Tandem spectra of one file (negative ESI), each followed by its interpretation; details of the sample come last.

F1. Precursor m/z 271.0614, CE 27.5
[65.040,7] (C5H5-)
[67.019,5] (C4H3O-)
[69.074,16]
[91.019,64]
[109.030,69] (C6H5O2-)
[121.030,6] (C7H5O2-)
[135.009,100]
[135.045,14] (C8H7O2-)
[153.019,5] (C7H5O4-)
[209.060,5] (C14H9O2- (loss of CH2O3))
[224.047,4]
[225.055,16] (C14H9O3- (loss of CH2O2))
[227.071,7] (C14H11O3- (loss of CO2))
[241.051,5] (C14H9O4- (loss of CH2O))
[253.051,86] (C15H9O4- (loss of H2O))
[254.056,8]
[256.038,48] (C14H8O5-•)
[271.061,63] (C15H11O5- precursor)
Call: Composition C15H11O5-; not identified further.

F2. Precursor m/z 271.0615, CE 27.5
[143.050,20] (C10H7O-)
[167.050,5] (C12H7O-)
[180.058,4]
[181.066,7] (C13H9O- (loss of C2H2O4))
[183.046,5] (C12H7O2- (loss of C3H4O3))
[183.081,7] (C13H11O- (loss of C2O4))
[185.061,22] (C12H9O2- (loss of C3H2O3))
[197.061,4] (C13H9O2- (loss of C2H2O3))
[208.053,4]
[209.061,14] (C14H9O2- (loss of CH2O3))
[211.040,5] (C13H7O3- (loss of C2H4O2))
[225.056,14] (C14H9O3- (loss of CH2O2))
[227.071,69] (C14H11O3- (loss of CO2))
[253.051,100] (C15H9O4- (loss of H2O))
[254.054,4]
[271.061,55] (C15H11O5- precursor)
Call: [M-H]-, C15H12O5, c1cc(C2Cc3cc(O)cc(O)c3C(=O)O2)ccc1O, Thunberginol c [level 2] Isomers are not excluded.

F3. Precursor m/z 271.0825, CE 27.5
[59.014,5] (C2H3O2-)
[85.030,17] (C4H5O2-)
[87.009,7] (C3H3O3-)
[95.050,9] (C6H7O-)
[108.022,16] (C6H4O2-•)
[109.030,15] (C6H5O2-)
[111.045,18] (C6H7O2-)
[113.025,6] (C5H5O3-)
[141.020,7] (C6H5O4-)
[155.072,6] (C8H11O3-)
[183.066,100] (C9H11O4- (loss of C3H4O3))
[211.026,4]
[211.061,16] (C10H11O5- (loss of C2H4O2))
[241.051,4]
[253.072,26] (C12H13O6- (loss of H2O))
Call: Composition C12H15O7-; not identified further.

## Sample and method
Source given for the study: Callistemon rigidus
MS platform: Q Exactive
Data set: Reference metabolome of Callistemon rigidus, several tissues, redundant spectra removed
